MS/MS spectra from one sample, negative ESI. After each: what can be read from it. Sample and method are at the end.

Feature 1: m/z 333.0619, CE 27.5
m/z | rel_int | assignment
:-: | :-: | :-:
72.9930 | 0.84 | C2HO3-
123.0451 | 0.31 | C7H7O2-
135.0453 | 0.38 | C8H7O2-
179.0350 | 0.72 | C9H7O4-
197.0457 | 1.00 | C9H9O5-
333.0619 | 0.70 | C16H13O8- (precursor)
Result: Ion C16H13O8-, likely [M-H]- of C16H14O8; structure open. Estimated probability 0.99.
Chance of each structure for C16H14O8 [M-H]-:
O=C(OC(Cc1ccc(O)c(O)c1)C(=O)O)c1ccc(O)c(O)c1 (in silico): 0.10
O=C(O)CCc1ccc(OOC(=O)c2ccc(O)c(O)c2)c(O)c1: 0.05
O=C(Oc1ccc(CC(O)C(=O)O)cc1O)c1ccc(O)c(O)c1 (in silico): 0.04
not listed: 0.81

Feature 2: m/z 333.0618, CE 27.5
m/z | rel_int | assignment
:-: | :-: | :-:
72.9930 | 0.83 | C2HO3-
123.0452 | 0.25 | C7H7O2-
135.0453 | 0.42 | C8H7O2-
179.0351 | 0.77 | C9H7O4-
197.0456 | 1.00 | C9H9O5-
333.0622 | 0.73 | C16H13O8- (precursor)
Result: Ion C16H13O8-, likely [M-H]- of C16H14O8; structure open. Estimated probability 0.99.
Chance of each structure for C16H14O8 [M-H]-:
O=C(OC(Cc1ccc(O)c(O)c1)C(=O)O)c1ccc(O)c(O)c1 (in silico): 0.10
O=C(O)CCc1ccc(OOC(=O)c2ccc(O)c(O)c2)c(O)c1: 0.05
O=C(Oc1ccc(CC(O)C(=O)O)cc1O)c1ccc(O)c(O)c1 (in silico): 0.04
not listed: 0.81

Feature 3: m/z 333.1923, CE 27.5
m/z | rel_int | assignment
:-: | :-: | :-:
59.0138 | 1.00 | C2H3O2-
101.0243 | 0.06 | C4H5O3-
291.1811 | 0.09 | C14H27O6- (loss of C2H2O)
Result: Ion C16H29O7-, likely [M-H]- of C16H30O7; structure open. Class: Fatty Acyls. Estimated probability 0.95.

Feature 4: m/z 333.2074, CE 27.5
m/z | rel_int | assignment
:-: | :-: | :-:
73.0294 | 0.01 | C3H5O2-
75.0087 | 0.02 | C2H3O3-
88.9008 | 0.01 | 
116.0967 | 0.01 | 
253.1964 | 0.01 | C19H25- (loss of CH4O4)
257.1911 | 0.09 | C18H25O- (loss of C2H4O3)
269.1907 | 0.01 | C19H25O- (loss of CH2O2 + H2O)
285.1859 | 0.01 | C19H25O2- (loss of CH4O2)
287.2018 | 0.05 | C19H27O2- (loss of CH2O2)
315.1969 | 0.21 | C20H27O3- (loss of H2O)
333.2076 | 1.00 | C20H29O4- (precursor)
Result: Ion formula C20H29O4-; adduct and structure open. Estimated probability 1.00.

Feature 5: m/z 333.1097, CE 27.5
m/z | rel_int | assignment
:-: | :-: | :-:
122.0612 | 0.13 | C7H8NO-
136.0406 | 0.03 | C7H6NO2-
138.0563 | 0.15 | C7H8NO2-
140.0722 | 0.10 | C7H10NO2-
166.0512 | 0.03 | C8H8NO3-
168.0667 | 0.04 | C8H10NO3-
172.1136 | 0.09 | C12H14N-
184.1129 | 0.17 | C13H14N-
202.1243 | 0.10 | C13H16NO-
216.1027 | 0.09 | C13H14NO2-
217.0742 | 0.30 | C12H11NO3-•
222.0035 | 0.02 | 
231.0906 | 0.17 | C13H13NO3-•
241.0992 | 0.25 | C14H13N2O2- (loss of C2H4O4)
246.1137 | 0.41 | C14H16NO3- (loss of C2HNO3)
253.0989 | 0.11 | C15H13N2O2- (loss of CH4O4)
259.1085 | 0.09 | C14H15N2O3- (loss of C2H2O3)
271.1095 | 0.59 | C15H15N2O3- (loss of CH2O3)
289.1207 | 0.17 | C15H17N2O4- (loss of CO2)
333.1096 | 1.00 | C16H17N2O6- (precursor)
Result: Ion C16H17N2O6-, likely [M-H]- of C16H18N2O6; structure open. Estimated probability 0.98.

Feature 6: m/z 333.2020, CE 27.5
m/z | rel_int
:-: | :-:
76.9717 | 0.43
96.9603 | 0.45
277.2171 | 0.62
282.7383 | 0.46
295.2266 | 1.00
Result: No annotation.

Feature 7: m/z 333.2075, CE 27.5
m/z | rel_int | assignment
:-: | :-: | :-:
123.0816 | 0.34 | C8H11O-
135.0816 | 0.27 | C9H11O-
271.2070 | 0.49 | C19H27O- (loss of CH2O3)
289.2176 | 0.17 | C19H29O2- (loss of CO2)
315.1974 | 0.03 | C20H27O3- (loss of H2O)
333.2076 | 1.00 | C20H29O4- (precursor)
Result: Ion formula C20H29O4-; adduct and structure open. Estimated probability 1.00.

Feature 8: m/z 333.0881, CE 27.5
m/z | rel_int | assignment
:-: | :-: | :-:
53.9843 | 0.03 | 
69.0555 | 0.04 | 
95.0485 | 0.04 | 
107.1015 | 0.05 | 
116.0504 | 0.28 | C8H6N-
133.0295 | 0.24 | C8H5O2-
147.0325 | 0.65 | C8H5NO2-•
148.0408 | 0.06 | C8H6NO2-
188.0359 | 0.05 | C10H6NO3-
305.0934 | 0.20 | C18H13N2O3- (loss of CO)
333.0890 | 1.00 | C19H13N2O4- (precursor)
Result: Ion C19H13N2O4-, likely [M-H]- of C19H14N2O4; structure open. Estimated probability 0.98.

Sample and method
Study organism: Coptis chinensis
MS platform: Q Exactive
Study: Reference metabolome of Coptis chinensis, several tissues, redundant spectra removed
